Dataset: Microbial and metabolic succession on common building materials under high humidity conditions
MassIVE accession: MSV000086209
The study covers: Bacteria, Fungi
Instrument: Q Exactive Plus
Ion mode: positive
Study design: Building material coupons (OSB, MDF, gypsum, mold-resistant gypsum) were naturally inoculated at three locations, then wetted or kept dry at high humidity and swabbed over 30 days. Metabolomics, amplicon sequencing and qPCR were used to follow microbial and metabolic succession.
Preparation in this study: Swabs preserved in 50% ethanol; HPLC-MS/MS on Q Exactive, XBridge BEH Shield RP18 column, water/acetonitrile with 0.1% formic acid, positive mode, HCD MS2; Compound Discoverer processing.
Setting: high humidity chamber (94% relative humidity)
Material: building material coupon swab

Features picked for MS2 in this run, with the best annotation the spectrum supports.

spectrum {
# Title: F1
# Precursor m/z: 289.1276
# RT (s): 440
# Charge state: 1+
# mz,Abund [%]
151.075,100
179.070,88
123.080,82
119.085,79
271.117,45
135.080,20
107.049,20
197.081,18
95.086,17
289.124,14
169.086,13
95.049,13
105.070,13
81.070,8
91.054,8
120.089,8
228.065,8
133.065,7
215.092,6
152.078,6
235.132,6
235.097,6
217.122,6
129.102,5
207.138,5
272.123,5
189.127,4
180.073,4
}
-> C13H21O7+; most likely C13H20O7 as [M+H]+. No structure assigned. (p = 0.94).
Peaks:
- m/z 271.117 C13H19O6+ (H2O lost)
- m/z 235.097 C13H15O4+ (3 H2O lost)
- m/z 215.092 C10H15O5+ (C3H6O2 lost)
- m/z 197.081 C10H13O4+ (C3H8O3 lost)
- m/z 179.070 C10H11O3+
- m/z 169.086 C9H13O3+
- m/z 151.075 C9H11O2+
- m/z 135.080 C9H11O+
- m/z 133.065 C9H9O+
- m/z 123.080 C8H11O+
- m/z 119.085 C9H11+
- m/z 107.049 C7H7O+
- m/z 105.070 C8H9+
- m/z 95.086 C7H11+
- m/z 95.049 C6H7O+
- m/z 91.054 C7H7+
- m/z 81.070 C6H9+

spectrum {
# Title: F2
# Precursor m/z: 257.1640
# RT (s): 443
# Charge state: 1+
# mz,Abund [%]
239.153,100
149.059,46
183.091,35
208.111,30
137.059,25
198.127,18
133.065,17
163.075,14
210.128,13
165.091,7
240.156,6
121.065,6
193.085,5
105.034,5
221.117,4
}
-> C16H21N2O+; most likely C16H20N2O as [M+H]+. No structure assigned. (p = 0.97).
Peaks:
- m/z 239.153 C16H19N2+ (H2O lost)
- m/z 210.128 C15H16N+ (CH5NO lost)
- m/z 208.111 C15H14N+ (CH7NO lost)
- m/z 198.127 C14H16N+ (C2H5NO lost)
- m/z 183.091 C12H11N2+ (C4H10O lost)
- m/z 133.065 C9H9O+
- m/z 121.065 C8H9O+
- m/z 105.034 C7H5O+

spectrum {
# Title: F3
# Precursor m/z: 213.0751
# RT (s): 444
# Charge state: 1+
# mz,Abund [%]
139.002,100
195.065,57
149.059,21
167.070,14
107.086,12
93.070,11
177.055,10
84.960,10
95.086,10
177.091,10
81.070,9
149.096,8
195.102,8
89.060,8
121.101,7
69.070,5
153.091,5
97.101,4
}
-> C10H13O5+; most likely C10H12O5 as [M+H]+. No structure assigned. (p = 0.96).
Peaks:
- m/z 195.065 C10H11O4+ (H2O lost)
- m/z 177.055 C10H9O3+ (2 H2O lost)
- m/z 167.070 C9H11O3+ (CH2O2 lost)
- m/z 149.059 C9H9O2+ (CH2O2 + H2O lost)
- m/z 107.086 C8H11+
- m/z 97.101 C7H13+
- m/z 95.086 C7H11+
- m/z 93.070 C7H9+
- m/z 89.060 C4H9O2+
- m/z 81.070 C6H9+
- m/z 69.070 C5H9+
Possible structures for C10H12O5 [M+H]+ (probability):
- 0.16 5-[(2-methylpropan-2-yl)oxycarbonyl]furan-2-carboxylic acid, CC(C)(C)OC(=O)c1ccc(C(=O)O)o1
- 0.84 none of these

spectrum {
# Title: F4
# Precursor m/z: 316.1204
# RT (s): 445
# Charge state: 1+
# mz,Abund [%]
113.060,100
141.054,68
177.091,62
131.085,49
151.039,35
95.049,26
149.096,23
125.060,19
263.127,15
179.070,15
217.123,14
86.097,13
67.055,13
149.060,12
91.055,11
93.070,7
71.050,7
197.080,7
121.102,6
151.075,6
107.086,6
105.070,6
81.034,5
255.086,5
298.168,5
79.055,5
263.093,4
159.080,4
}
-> Tentative composition C14H22NO5S+. (p = 0.65).
Peaks:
- m/z 197.080 C10H13O4+
- m/z 179.070 C10H11O3+
- m/z 177.091 C11H13O2+
- m/z 159.080 C11H11O+
- m/z 151.075 C9H11O2+
- m/z 151.039 C8H7O3+
- m/z 149.096 C10H13O+
- m/z 149.060 C9H9O2+
- m/z 141.054 C7H9O3+
- m/z 131.085 C10H11+
- m/z 125.060 C7H9O2+
- m/z 121.102 C9H13+
- m/z 113.060 C6H9O2+
- m/z 107.086 C8H11+
- m/z 105.070 C8H9+
- m/z 95.049 C6H7O+
- m/z 93.070 C7H9+
- m/z 91.055 C7H7+
- m/z 86.097 C5H12N+
- m/z 81.034 C5H5O+
- m/z 79.055 C6H7+
- m/z 71.050 C4H7O+
- m/z 67.055 C5H7+

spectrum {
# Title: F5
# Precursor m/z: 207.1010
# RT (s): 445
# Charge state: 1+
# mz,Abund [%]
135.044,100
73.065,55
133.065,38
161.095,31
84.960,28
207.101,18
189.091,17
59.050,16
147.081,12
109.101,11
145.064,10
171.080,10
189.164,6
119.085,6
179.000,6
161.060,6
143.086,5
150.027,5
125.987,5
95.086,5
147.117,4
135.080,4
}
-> The ion is C12H15O3+. (p = 1.00).
Peaks:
- m/z 207.101 C12H15O3+ precursor
- m/z 189.091 C12H13O2+ (H2O lost)
- m/z 171.080 C12H11O+ (2 H2O lost)
- m/z 161.095 C11H13O+ (CH2O2 lost)
- m/z 161.060 C10H9O2+ (C2H6O lost)
- m/z 147.081 C10H11O+ (C2H4O2 lost)
- m/z 145.064 C10H9O+ (C2H6O2 lost)
- m/z 143.086 C11H11+ (CH2O2 + H2O lost)
- m/z 135.080 C9H11O+ (C3H4O2 lost)
- m/z 135.044 C8H7O2+ (C4H8O lost)
- m/z 133.065 C9H9O+ (C3H6O2 lost)
- m/z 119.085 C9H11+ (C3H4O3 lost)
- m/z 109.101 C8H13+ (C4H2O3 lost)
- m/z 95.086 C7H11+
- m/z 73.065 C4H9O+
- m/z 59.050 C3H7O+

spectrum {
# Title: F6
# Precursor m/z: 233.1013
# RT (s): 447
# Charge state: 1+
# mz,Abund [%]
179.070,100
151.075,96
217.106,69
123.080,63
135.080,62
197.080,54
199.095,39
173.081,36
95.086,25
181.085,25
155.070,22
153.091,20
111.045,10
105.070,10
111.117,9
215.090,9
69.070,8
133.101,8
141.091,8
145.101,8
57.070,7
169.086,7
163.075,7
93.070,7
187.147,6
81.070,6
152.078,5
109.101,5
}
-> C10H17O6+; most likely C10H16O6 as [M+H]+. No structure assigned. (p = 0.93).
Peaks:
- m/z 197.080 C10H13O4+ (2 H2O lost)
- m/z 179.070 C10H11O3+ (3 H2O lost)
- m/z 173.081 C8H13O4+ (C2H4O2 lost)
- m/z 169.086 C9H13O3+ (CH2O2 + H2O lost)
- m/z 155.070 C8H11O3+ (C2H6O3 lost)
- m/z 153.091 C9H13O2+ (CH4O4 lost)
- m/z 151.075 C9H11O2+ (CH6O4 lost)
- m/z 141.091 C8H13O2+ (C2H4O4 lost)
- m/z 135.080 C9H11O+ (CH6O5 lost)
- m/z 123.080 C8H11O+
- m/z 111.117 C8H15+
- m/z 111.045 C6H7O2+
- m/z 109.101 C8H13+
- m/z 105.070 C8H9+
- m/z 95.086 C7H11+
- m/z 93.070 C7H9+
- m/z 81.070 C6H9+
- m/z 69.070 C5H9+
- m/z 57.070 C4H9+

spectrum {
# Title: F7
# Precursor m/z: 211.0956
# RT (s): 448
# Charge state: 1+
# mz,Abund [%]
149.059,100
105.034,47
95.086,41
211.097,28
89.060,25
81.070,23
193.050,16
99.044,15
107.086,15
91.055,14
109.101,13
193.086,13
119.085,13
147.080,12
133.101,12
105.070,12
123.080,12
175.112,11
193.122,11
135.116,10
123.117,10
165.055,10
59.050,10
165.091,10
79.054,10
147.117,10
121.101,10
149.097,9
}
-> C11H15O4+; most likely C11H14O4 as [M+H]+. No structure assigned. (p = 0.99).
Peaks:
- m/z 211.097 C11H15O4+ precursor
- m/z 193.086 C11H13O3+ (H2O lost)
- m/z 165.091 C10H13O2+ (CH2O2 lost)
- m/z 165.055 C9H9O3+ (C2H6O lost)
- m/z 149.059 C9H9O2+ (C2H6O2 lost)
- m/z 147.080 C10H11O+ (CH2O2 + H2O lost)
- m/z 133.101 C10H13+ (CH2O4 lost)
- m/z 123.117 C9H15+ (C2O4 lost)
- m/z 123.080 C8H11O+ (C3H4O3 lost)
- m/z 121.101 C9H13+ (C2H2O4 lost)
- m/z 119.085 C9H11+ (C2H4O4 lost)
- m/z 109.101 C8H13+
- m/z 107.086 C8H11+
- m/z 105.070 C8H9+
- m/z 105.034 C7H5O+
- m/z 99.044 C5H7O2+
- m/z 95.086 C7H11+
- m/z 91.055 C7H7+
- m/z 89.060 C4H9O2+
- m/z 81.070 C6H9+
- m/z 79.054 C6H7+
- m/z 59.050 C3H7O+

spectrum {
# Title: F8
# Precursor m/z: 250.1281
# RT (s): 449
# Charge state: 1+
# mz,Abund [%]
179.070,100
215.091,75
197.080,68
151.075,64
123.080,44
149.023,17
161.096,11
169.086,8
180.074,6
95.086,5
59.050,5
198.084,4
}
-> C10H20NO6+; most likely C10H16O6 as [M+NH4]+. No structure assigned. (p = 0.99).
Peaks:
- m/z 215.091 C10H15O5+ (H2O + NH3 lost)
- m/z 197.080 C10H13O4+ (2 H2O + NH3 lost)
- m/z 179.070 C10H11O3+ (H9NO3 lost)
- m/z 169.086 C9H13O3+ (CH7NO3 lost)
- m/z 151.075 C9H11O2+ (CH9NO4 lost)
- m/z 123.080 C8H11O+
- m/z 95.086 C7H11+
- m/z 59.050 C3H7O+
